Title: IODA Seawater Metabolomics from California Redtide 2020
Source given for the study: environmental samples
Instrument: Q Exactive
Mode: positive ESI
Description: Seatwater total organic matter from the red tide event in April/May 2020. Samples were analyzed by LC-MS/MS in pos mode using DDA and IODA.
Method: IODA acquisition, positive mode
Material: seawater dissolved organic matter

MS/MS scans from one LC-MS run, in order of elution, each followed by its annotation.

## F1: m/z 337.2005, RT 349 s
109.0651 218 C7H9O+
137.0597 999 C8H9O2+
175.1117 557 C12H15O+
193.1223 826 C12H17O2+
263.1273 90 C15H19O4+ (C4H10O lost)
273.1484 81 C17H21O3+ (C2H8O2 lost)
277.1428 115 C16H21O4+ (C3H8O lost)
301.1429 100
319.1538 127
337.2001 467 C19H29O5+ precursor
Interpretation: Tentative composition C19H29O5+. Confidence 0.80.

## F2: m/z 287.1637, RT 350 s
81.0715 68
128.0820 167
135.0441 232 C8H7O2+
159.0804 76 C11H11O+
161.0961 69 C11H13O+
201.0910 88 C13H13O2+ (C5H10O lost)
213.0909 269 C14H13O2+ (C4H10O lost)
231.1015 670 C14H15O3+ (C4H8 lost)
269.1535 329 C18H21O2+ (H2O lost)
287.1634 999 C18H23O3+ precursor
Interpretation: Ion formula C18H23O3+; adduct and structure open. Possibly formed in the source. Confidence 1.00.

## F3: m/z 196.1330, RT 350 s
81.0705 154 C6H9+
93.0704 209 C7H9+
95.0860 873 C7H11+
111.1172 999 C8H15+ (C3H3NO2 lost)
121.1014 315
122.0963 140 C8H12N+ (C3H6O2 lost)
139.1118 414 C9H15O+ (C2H3NO lost)
164.0705 594
178.1222 466 C11H16NO+ (H2O lost)
196.1329 476 C11H18NO2+ precursor
Interpretation: Ion formula C11H18NO2+; adduct and structure open. Confidence 0.96.

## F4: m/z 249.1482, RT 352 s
95.0496 385 C6H7O+
137.0597 349 C8H9O2+
161.0960 465 C11H13O+ (C4H8O2 lost)
165.0546 999 C9H9O3+ (C6H12 lost)
189.0907 333 C12H13O2+ (C3H8O lost)
193.0495 587
203.1066 466 C13H15O2+ (C2H6O lost)
221.1170 576 C13H17O3+ (C2H4 lost)
231.1013 455
249.1485 582 C15H21O3+ precursor
Interpretation: Ion formula C15H21O3+; adduct and structure open. Confidence 1.00.

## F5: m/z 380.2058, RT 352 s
91.0548 488 C7H7+
120.0811 171 C8H10N+
131.0857 376
141.0699 141 C11H9+
206.1174 310 C12H16NO2+
223.1481 228 C17H19+
251.1430 999 C18H19O+
268.1694 213 C18H22NO+
344.1862 246 C20H26NO4+ (2 H2O lost)
362.1971 515 C20H28NO5+ (H2O lost)
Interpretation: Ion formula C20H30NO6+; adduct and structure open. Confidence 1.00.

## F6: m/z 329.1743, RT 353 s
119.0857 239 C9H11+
145.1012 249
157.1012 352 C12H13+
223.1482 227 C17H19+
265.1588 486 C19H21O+ (CH2O2 + H2O lost)
269.1536 849 C18H21O2+ (C2H4O2 lost)
283.1691 355 C19H23O2+ (CH2O2 lost)
293.1534 474 C20H21O2+ (2 H2O lost)
311.1638 999 C20H23O3+ (H2O lost)
329.1757 432 C20H25O4+ precursor
Interpretation: Ion formula C20H25O4+; adduct and structure open. Confidence 1.00.

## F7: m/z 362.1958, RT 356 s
91.0547 876 C7H7+
129.0700 298 C10H9+
131.0856 464
141.0698 222 C11H9+
159.0804 251 C11H11O+
223.1481 269 C17H19+
251.1428 241 C18H19O+
268.1694 341 C18H22NO+ (C2H6O4 lost)
344.1862 340 C20H26NO4+ (H2O lost)
362.1966 999 C20H28NO5+ precursor
Interpretation: Ion formula C20H28NO5+; adduct and structure open. Confidence 1.00.

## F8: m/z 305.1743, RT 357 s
93.0704 498 C7H9+
107.0859 463 C8H11+
109.0651 618 C7H9O+
151.0755 444 C9H11O2+
165.0909 518 C10H13O2+
257.0590 518
287.1009 439
287.1319 448
287.1654 505
305.1749 999 C18H25O4+ precursor
Interpretation: Ion formula C18H25O4+; adduct and structure open. Confidence 0.98.

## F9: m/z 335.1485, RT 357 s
93.0703 222 C7H9+
105.0702 195 C8H9+
119.0857 203 C9H11+
247.1327 199 C15H19O3+ (C3H4O3 lost)
275.1271 346 C16H19O4+ (C2H4O2 lost)
285.1234 318
289.1426 401
317.1386 547 C18H21O5+ (H2O lost)
317.1767 268
335.1474 999 C18H23O6+ precursor
Interpretation: Ion formula C18H23O6+; adduct and structure open. Confidence 0.92.

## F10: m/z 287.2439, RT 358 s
86.0606 48 C4H8NO+
128.0820 999 C5H10N3O+
128.1434 144 C8H18N+
160.1696 229 C9H22NO+
196.1696 136 C12H22NO+ (C2H9N3O lost)
228.1957 110 C13H26NO2+ (CH5N3 lost)
238.1911 95 C13H24N3O+ (CH7NO lost)
287.2440 261 C14H31N4O2+ precursor
Interpretation: Ion C14H31N4O2+, likely [M+H]+ of C14H30N4O2; structure open. Confidence 0.92.

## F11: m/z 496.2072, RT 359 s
124.0759 246 C7H10NO+
148.0757 327 C9H10NO+
239.1181 137 C15H15N2O+
267.1128 153 C16H15N2O2+
271.1440 500 C16H19N2O2+
299.1388 320 C17H19N2O3+
309.1225 83
327.1338 999 C18H19N2O4+
353.1130 304 C19H17N2O5+
452.2184 152 C25H30N3O5+ (CO2 lost)
Interpretation: Ion C26H30N3O7+, likely [M+H]+ of C26H29N3O7; structure open. Likely class: Tetrapyrroles and derivatives. Confidence 0.91.

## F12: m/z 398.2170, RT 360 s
191.0702 213 C11H11O3+
259.1326 92
261.1483 115 C16H21O3+
285.1484 120 C18H21O3+
287.1276 188 C17H19O4+
299.1641 95 C19H23O3+ (CH9NO4 lost)
303.1589 677 C18H23O4+ (C2H9NO3 lost)
327.1584 116 C20H23O4+ (H9NO3 lost)
345.1695 999 C20H25O5+ (2 H2O + NH3 lost)
363.1805 651 C20H27O6+ (H2O + NH3 lost)
Interpretation: Ion C20H32NO7+, likely [M+NH4]+ of C20H28O7; structure open. Confidence 0.97.

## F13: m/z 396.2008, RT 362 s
179.0339 999 C9H7O4+
205.1221 152 C13H17O2+
259.0964 467
277.1071 118 C15H17O5+
315.1588 282 C19H23O4+ (CH7NO3 lost)
333.1694 842 C19H25O5+ (CH5NO2 lost)
343.1540 211 C20H23O5+ (2 H2O + NH3 lost)
361.1649 263 C20H25O6+ (H2O + NH3 lost)
379.1769 169
396.2061 118 C20H30NO7+ precursor
Interpretation: Ion C20H30NO7+, likely [M+NH4]+ of C20H26O7; structure open. Confidence 0.93.

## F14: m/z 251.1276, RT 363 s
95.0496 66 C6H7O+
145.1012 57
167.0703 183 C9H11O3+ (C5H8O lost)
191.1066 72 C12H15O2+ (C2H4O2 lost)
193.0860 74 C11H13O3+ (C3H6O lost)
205.1224 62 C13H17O2+ (CH2O2 lost)
209.1171 110 C12H17O3+ (C2H2O lost)
233.1172 144 C14H17O3+ (H2O lost)
233.1530 69
251.1274 999 C14H19O4+ precursor
Interpretation: Level 4: C14H18O4 | [M+H]+.

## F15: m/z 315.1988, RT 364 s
81.0705 160 C6H9+
93.0704 109 C7H9+
95.0860 215 C7H11+
97.1016 100 C7H13+
105.0702 145 C8H9+
109.1015 160 C8H13+
119.0857 176 C9H11+
143.0162 166 C6H7O2S+
189.1637 165 C14H21+
315.2008 999 C17H31O3S+ precursor
Interpretation: Formula only (level 4): ion C17H31O3S+; adduct uncertain.

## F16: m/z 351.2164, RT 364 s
81.0705 192 C6H9+
93.0704 157 C7H9+
95.0496 387 C6H7O+
95.0860 180 C7H11+
107.0859 176 C8H11+
109.0651 827 C7H9O+
109.1015 427 C8H13+
119.0858 157 C9H11+
165.1275 999 C11H17O+
291.1230 189
Interpretation: Ion C20H31O5+, likely [M+H]+ of C20H30O5; structure open. Confidence 0.94.

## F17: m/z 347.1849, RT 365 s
145.1012 422
157.1012 745 C12H13+
203.1066 859 C13H15O2+
265.1590 439 C19H21O+ (CH6O4 lost)
269.1534 646 C18H21O2+ (C2H6O3 lost)
283.1695 606 C19H23O2+ (CH2O2 + H2O lost)
297.1232 396
311.1641 922 C20H23O3+ (2 H2O lost)
329.1752 999 C20H25O4+ (H2O lost)
347.1852 933 C20H27O5+ precursor
Interpretation: Ion formula C20H27O5+; adduct and structure open. Confidence 1.00.

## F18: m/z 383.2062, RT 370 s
125.0599 175 C7H9O2+
149.0598 45 C9H9O2+
163.1117 264 C11H15O+
181.1223 999 C11H17O2+
Interpretation: Tentative composition C20H31O7+. Confidence 0.81.

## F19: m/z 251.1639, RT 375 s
95.0496 999 C6H7O+
131.0856 82
145.1011 82
149.0961 132 C10H13O+
159.0804 79
177.0909 356 C11H13O2+ (C4H10O lost)
195.1015 337 C11H15O3+ (C4H8 lost)
233.1171 99
233.1535 139 C15H21O2+ (H2O lost)
251.1637 255 C15H23O3+ precursor
Interpretation: Ion C15H23O3+, likely [M+H]+ of C15H22O3; structure open. Confidence 0.77.

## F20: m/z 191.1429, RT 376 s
107.0859 154 C8H11+ (C5H8O lost)
131.0856 244
133.1013 112
135.0806 127
145.1012 199
147.1168 188 C11H15+ (C2H4O lost)
149.0961 178 C10H13O+ (C3H6 lost)
149.1325 148 C11H17+ (C2H2O lost)
173.1325 167 C13H17+ (H2O lost)
191.1430 999 C13H19O+ precursor
Interpretation: Ion formula C13H19O+; adduct and structure open. Confidence 1.00.

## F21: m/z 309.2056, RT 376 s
81.0705 54 C6H9+
93.0704 67 C7H9+
95.0860 50 C7H11+
107.0859 63 C8H11+
119.0857 58 C9H11+
121.0650 320 C8H9O+
121.1012 55
291.1586 63
291.1946 170
309.2051 999 C18H29O4+ precursor
Interpretation: Ion formula C18H29O4+; adduct and structure open. Confidence 0.99.

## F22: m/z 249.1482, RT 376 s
95.0495 171 C6H7O+
105.0702 184 C8H9+
111.0443 330 C6H7O2+
119.0857 253 C9H11+
147.0805 175 C10H11O+
161.0960 180 C11H13O+ (C4H8O2 lost)
189.1274 179 C13H17O+ (C2H4O2 lost)
203.1427 178 C14H19O+ (CH2O2 lost)
231.1376 420 C15H19O2+ (H2O lost)
249.1488 999 C15H21O3+ precursor
Interpretation: Ion C15H21O3+, likely [M+H]+ of C15H20O3; structure open. Confidence 0.79.

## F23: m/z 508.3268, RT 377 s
81.0705 34 C6H9+
86.0970 36 C5H12N+
93.0703 43 C7H9+
104.1073 43 C5H14NO+
110.0967 538 C7H12N+
416.3156 39 C26H42NO3+ (C2H4O4 lost)
434.3264 104 C26H44NO4+ (C2H2O3 lost)
472.3060 146 C28H42NO5+ (2 H2O lost)
490.3163 520 C28H44NO6+ (H2O lost)
508.3273 999 C28H46NO7+ precursor
Interpretation: Ion formula C28H46NO7+; adduct and structure open. Confidence 1.00.

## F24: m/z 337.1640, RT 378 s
81.0705 80 C6H9+
109.0651 199 C7H9O+
137.0597 999 C8H9O2+
157.1010 62 C12H13+
175.1117 546 C12H15O+
193.1223 810 C12H17O2+
263.1276 88 C15H19O4+ (C3H6O2 lost)
319.1531 80
319.1903 80
337.1622 143 C18H25O6+ precursor
Interpretation: Ion C18H25O6+, likely [M+H]+ of C18H24O6; structure open. Confidence 0.77.

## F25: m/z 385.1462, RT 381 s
81.0705 58 C6H9+
93.0704 53 C7H9+
105.0702 72 C8H9+
164.0705 57
195.0629 217 C8H12NaO4+
213.0733 311 C8H14NaO5+
248.0655 88
281.0995 254 C12H18NaO6+
299.1100 251 C12H20NaO7+ (C4H6O2 lost)
385.1471 999 C16H26NaO9+ precursor
Interpretation: Ion C16H26NaO9+, likely [M+Na]+ of C16H26O9; structure open. Confidence 0.94.
Candidates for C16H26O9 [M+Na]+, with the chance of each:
  CC(O)CC(=O)OC(C)CC(=O)OC(C)CC(=O)OC(C)CC(=O)O (46%)
  CCC(O)C(=O)OC(CC)C(=O)OC(CC)C(=O)OC(CC)C(=O)O (4%)
  not listed (50%)

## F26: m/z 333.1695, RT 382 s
93.0704 326 C7H9+
95.0496 462 C6H7O+
107.0860 322 C8H11+
109.0651 458 C7H9O+
119.0857 312 C9H11+
133.1013 298
145.1012 283
301.1178 332
315.1595 379 C19H23O4+ (H2O lost)
333.1685 999 C19H25O5+ precursor
Interpretation: Ion formula C19H25O5+; adduct and structure open. Confidence 1.00.

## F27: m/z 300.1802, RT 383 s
107.0859 108 C8H11+
155.1066 300 C9H15O2+
181.0859 223 C10H13O3+
181.1220 103 C11H17O2+
205.1223 104 C13H17O2+ (C2H9NO3 lost)
223.1328 394 C13H19O3+ (C2H7NO2 lost)
225.1120 268 C12H17O4+ (C3H9NO lost)
247.1328 160 C15H19O3+ (2 H2O + NH3 lost)
265.1433 470 C15H21O4+ (H2O + NH3 lost)
283.1538 999 C15H23O5+ (NH3 lost)
Interpretation: Ion C15H26NO5+, likely [M+NH4]+ of C15H22O5; structure open. Confidence 0.99.

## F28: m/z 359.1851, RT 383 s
81.0705 423 C6H9+
83.0497 408 C5H7O+
93.0704 417 C7H9+
119.0858 400 C9H11+
133.1013 442
297.1495 518 C19H21O3+ (C2H6O2 lost)
301.1436 420 C18H21O4+ (C3H6O lost)
315.1597 411 C19H23O4+ (C2H4O lost)
325.1443 477 C20H21O4+ (CH6O lost)
343.1544 999 C20H23O5+ (CH4 lost)
Interpretation: Ion formula C21H27O5+; adduct and structure open. Confidence 0.99.

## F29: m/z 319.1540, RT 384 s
93.0704 180 C7H9+
95.0496 175 C6H7O+
95.0860 187 C7H11+
105.0702 211 C8H9+
119.0857 200 C9H11+
133.1011 176
273.1491 200 C17H21O3+ (CH2O2 lost)
301.1443 261 C18H21O4+ (H2O lost)
301.1804 196
319.1526 999 C18H23O5+ precursor
Interpretation: Ion formula C18H23O5+; adduct and structure open. Confidence 0.99.

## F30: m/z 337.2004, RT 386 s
81.0705 147 C6H9+
109.0651 274 C7H9O+
119.0857 131 C9H11+
137.0597 999 C8H9O2+
175.1117 493 C12H15O+
193.1223 698 C12H17O2+
273.1485 147 C17H21O3+ (C2H8O2 lost)
277.1430 148 C16H21O4+ (C3H8O lost)
319.1535 219
337.1999 552 C19H29O5+ precursor
Interpretation: Tentative composition C19H29O5+. Confidence 0.80.
